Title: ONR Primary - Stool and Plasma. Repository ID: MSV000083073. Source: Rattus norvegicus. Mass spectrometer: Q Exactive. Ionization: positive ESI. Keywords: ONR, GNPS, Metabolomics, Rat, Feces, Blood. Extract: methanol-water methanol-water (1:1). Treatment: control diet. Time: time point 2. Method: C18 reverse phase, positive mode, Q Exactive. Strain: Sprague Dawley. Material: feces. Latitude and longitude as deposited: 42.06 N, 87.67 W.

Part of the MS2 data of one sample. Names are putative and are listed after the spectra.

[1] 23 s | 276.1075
84.0449: 19 "C4H6NO+" | 84.0813: 6 "C5H10N+" | 96.0448: 6 "C5H6NO+" | 98.0605: 6 "C5H8NO+" | 126.0551: 36 "C6H8NO2+"
138.0549: 100 "C7H8NO2+" | 144.0655: 21 "C6H10NO3+" | 159.0277: 24 | 168.0655: 16 "C8H10NO3+" | 186.0761: 10 "C8H12NO4+"
[2] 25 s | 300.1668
70.0658: 47 "C4H8N+" | 84.0812: 18 "C5H10N+" | 112.0874: 16 "C5H10N3+" | 115.0866: 27 "C5H11N2O+" | 116.0707: 38 "C5H10NO2+"
185.1034: 39 "C7H13N4O2+" | 203.1135: 27 "C7H15N4O3+" | 241.1182: 19 "C11H17N2O4+" | 255.1461: 27 "C11H19N4O3+" | 300.1662: 100 "C12H22N5O4+ precursor"
[3] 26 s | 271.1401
70.0658: 58 "C4H8N+" | 84.0814: 16 "C5H10N+" | 128.0707: 15 "C6H10NO2+" | 130.0977: 22 "C5H12N3O+" | 152.0704: 18 "C8H10NO2+"
154.0865: 17 "C8H12NO2+" | 166.0861: 91 "C9H12NO2+" | 212.0917: 13 "C10H14NO4+" | 254.1128: 19 | 271.1419: 100 "C11H19N4O4+ precursor"
[4] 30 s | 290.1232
60.0452: 17 "C2H6NO+" | 81.0704: 15 "C6H9+" | 91.0548: 35 "C7H7+" | 100.0398: 22 "C4H6NO2+" | 119.0493: 13 "C8H7O+"
144.1019: 14 "C7H14NO2+" | 154.0862: 33 "C8H12NO2+" | 172.0966: 15 "C8H14NO3+" | 174.0385: 16 | 272.1124: 100 "C12H18NO6+"
[5] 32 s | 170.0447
84.0449: 28 "C4H6NO+" | 86.0969: 12 | 96.0448: 100 "C5H6NO+" | 111.0554: 10 | 123.0806: 10
124.0757: 16 | 126.0549: 41 "C6H8NO2+" | 153.0657: 13 | 164.9845: 12 | 170.0446: 21 "C7H8NO4+ precursor"
[6] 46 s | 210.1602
74.9466: 4 | 84.9602: 5 | 109.0763: 100 "C6H9N2+" | 116.0157: 4 | 122.9195: 4
126.1028: 40 "C6H12N3+" | 186.9651: 11 | 192.1495: 8 "C11H18N3+" | 210.1601: 48 "C11H20N3O+ precursor"
[7] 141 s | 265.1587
119.0856: 6 "C9H11+" | 181.1005: 6 "C14H13+" | 193.1018: 10 "C15H13+" | 205.1009: 8 "C16H13+" | 207.1170: 24 "C16H15+"
208.1246: 19 "C16H16+•" | 223.1116: 11 "C16H15O+" | 232.1257: 6 "C18H16+•" | 247.1478: 24 "C19H19+" | 265.1587: 100 "C19H21O+ precursor"
[8] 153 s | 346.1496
71.0497: 6 "C4H7O+" | 84.0449: 38 | 86.0971: 8 | 98.0608: 17 | 108.0447: 13
126.0552: 100 | 138.0549: 45 | 168.0656: 74 "C8H10NO3+" | 187.1434: 19 | 346.1460: 5
[9] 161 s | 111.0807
55.0186: 17 "C3H3O+" | 55.0550: 100 "C4H7+" | 67.0549: 9 "C5H7+" | 69.0705: 16 "C5H9+" | 70.9424: 23
83.0861: 30 "C6H11+" | 88.9529: 9 | 91.0546: 10 | 93.0703: 14 "C7H9+" | 111.0807: 56 "C7H11O+ precursor"
[10] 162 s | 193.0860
58.0659: 16 | 91.0547: 19 "C7H7+" | 105.0703: 34 "C8H9+" | 119.0856: 23 "C9H11+" | 123.0917: 17
133.0649: 60 "C9H9O+" | 133.1009: 34 | 135.0440: 47 "C8H7O2+" | 147.0802: 69 "C10H11O+" | 193.0857: 100 "C11H13O3+ precursor"
[11] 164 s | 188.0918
69.0342: 56 "C4H5O+" | 84.0450: 13 "C4H6NO+" | 86.0609: 13 "C4H8NO+" | 110.0604: 29 "C6H8NO+" | 111.0442: 48 "C6H7O2+"
128.0706: 100 "C6H10NO2+" | 129.0547: 25 "C6H9O3+" | 160.0757: 12 | 170.0812: 18 "C8H12NO3+" | 188.0915: 46 "C8H14NO4+ precursor"
[12] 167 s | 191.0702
91.0546: 11 "C7H7+" | 103.0545: 11 "C8H7+" | 105.0701: 14 "C8H9+" | 131.0492: 76 "C9H7O+" | 131.0858: 27
145.0649: 14 "C10H9O+" | 145.1008: 37 | 149.0601: 14 "C9H9O2+" | 173.0962: 11 | 191.0701: 100 "C11H11O3+ precursor"
[13] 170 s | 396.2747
58.0656: 5 "C3H8N+" | 70.0659: 4 "C4H8N+" | 86.0973: 5 "C5H12N+" | 120.0805: 7 "C8H10N+" | 378.2635: 5 "C22H36NO4+"
396.2743: 100 "C22H38NO5+ precursor"
[14] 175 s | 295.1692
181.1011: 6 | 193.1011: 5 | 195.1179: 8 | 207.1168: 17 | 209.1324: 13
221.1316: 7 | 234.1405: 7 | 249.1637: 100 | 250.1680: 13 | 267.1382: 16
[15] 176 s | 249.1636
119.0858: 10 "C9H11+" | 133.1009: 10 "C10H13+" | 193.1017: 13 "C15H13+" | 203.1069: 11 | 207.1167: 27 "C16H15+"
219.1169: 11 "C17H15+" | 221.1319: 13 "C17H17+" | 231.1011: 15 | 234.1400: 12 "C18H18+•" | 249.1646: 100 "C19H21+ precursor"
[16] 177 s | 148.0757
84.0814: 3 | 91.0549: 5 "C7H7+" | 93.0701: 5 "C7H9+" | 105.0704: 7 "C8H9+" | 106.0655: 11 "C7H8N+"
119.0855: 6 | 124.0151: 8 | 130.0289: 7 | 130.0648: 3 "C9H8N+" | 148.0756: 100 "C9H10NO+ precursor"
[17] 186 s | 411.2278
107.0495: 24 "C7H7O+" | 108.0812: 7 "C7H10N+" | 138.0913: 57 "C8H12NO+" | 168.1018: 30 "C9H14NO2+" | 180.1019: 100 "C10H14NO2+"
214.1216: 4 | 274.1435: 53 "C16H20NO3+" | 305.1865: 3 | 349.1431: 6
[18] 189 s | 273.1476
81.0704: 11 "C6H9+" | 95.0863: 15 "C7H11+" | 107.0497: 10 "C7H7O+" | 133.0649: 36 "C9H9O+" | 145.1012: 10 "C11H13+"
148.0756: 9 | 171.0802: 21 "C12H11O+" | 227.1428: 100 "C16H19O+" | 227.1776: 9 | 273.1490: 38 "C17H21O3+ precursor"
[19] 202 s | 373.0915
123.0441: 16 "C7H7O2+" | 137.0598: 21 "C8H9O2+" | 147.0442: 19 "C9H7O2+" | 148.0519: 54 "C9H8O2+•" | 149.0596: 24 "C9H9O2+"
161.0237: 15 "C9H5O3+" | 207.0287: 68 "C10H7O5+" | 209.0444: 42 "C10H9O5+" | 343.0805: 47 | 373.0910: 100 "C19H17O8+ precursor"
[20] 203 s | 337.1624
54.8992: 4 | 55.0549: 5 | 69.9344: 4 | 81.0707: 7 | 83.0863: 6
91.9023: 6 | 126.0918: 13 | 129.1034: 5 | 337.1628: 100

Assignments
1 (276.1075): Composition C11H18NO7+; not identified further. Class: Organooxygen compounds.
2 (300.1668): Likely formula C12H21N5O4 ([M+H]+, ion C12H22N5O4+).
Structure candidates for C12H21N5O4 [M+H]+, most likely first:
  N=C(N)NCCCC(NC=O)C(=O)N1CCCC1C(=O)O (in silico): 0.15
  none of these: 0.85
3 (271.1401): Composition C11H19N4O4+; not identified further. Class: Carboxylic acids and derivatives.
4 (290.1232): Likely formula C12H19NO7 ([M+H]+, ion C12H20NO7+).
5 (170.0447): Composition C7H8NO4+; not identified further.
6 (210.1602): Likely formula C11H19N3O ([M+H]+, ion C11H20N3O+). Class: Fatty Acyls.
7 (265.1587): Formula only (level 4): ion C19H21O+; adduct uncertain.
8 (346.1496): Best ion formula, uncertain: C15H24NO8+. Another ion of the same compound would help confirm this.
9 (111.0807): Composition C7H11O+; not identified further.
10 (193.0860): Composition C11H13O3+; not identified further.
11 (188.0918): Composition C8H14NO4+; not identified further.
12 (191.0702): Composition C11H11O3+; not identified further.
Structure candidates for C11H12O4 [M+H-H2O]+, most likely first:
  5-(3,4-Dihydroxybenzyl)-4,5-dihydrofuran-2(3H)-one, O=C1CCC(Cc2ccc(O)c(O)c2)O1: 0.22
  3-phenylpentanedioic acid, O=C(O)CC(CC(=O)O)c1ccccc1: 0.05
  none of these: 0.73
13 (396.2747): Composition C22H38NO5+; not identified further.
14 (295.1692): Unknown.
15 (249.1636): Composition C19H21+; not identified further.
16 (148.0757): Composition C9H10NO+; not identified further.
Structure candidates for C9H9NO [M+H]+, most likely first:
  O=C1CCc2ccccc2N1: 0.13
  2,3-dihydro-1H-quinolin-4-one, O=C1CCNc2ccccc21: 0.04
  Indole-3-carbinol, OCc1c[nH]c2ccccc12: 0.04
  none of these: 0.79
17 (411.2278): Likely formula C24H30N2O4 ([M+H]+, ion C24H31N2O4+).
18 (273.1476): Composition C17H21O3+; not identified further.
Structure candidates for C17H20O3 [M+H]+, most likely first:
  CC1(C(=O)O)CCCC2(C)c3ccccc3C(=O)CC12: 0.44
  CC12CCC3c4ccc(O)cc4CCC3C1COC2=O: 0.08
  CC12CCCC3(C)C4=CC(=O)CCC4=CC(OC1=O)C23 (in silico): 0.03
  none of these: 0.45
19 (373.0915): Likely formula C19H16O8 ([M+H]+, ion C19H17O8+). Class: Coumarinolignans.
Structure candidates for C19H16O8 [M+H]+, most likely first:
  COc1c2c(cc3ccc(=O)oc13)OC(c1ccc(O)c(O)c1)C(CO)O2: 0.14
  COc1cc2ccc(=O)oc2c2c1OC(c1ccc(O)c(O)c1)C(CO)O2 (in silico): 0.05
  COc1cc2ccc(=O)oc2c2c1OC(CO)C(c1ccc(O)c(O)c1)O2 (in silico): 0.03
  none of these: 0.78
20 (337.1624): Unknown.
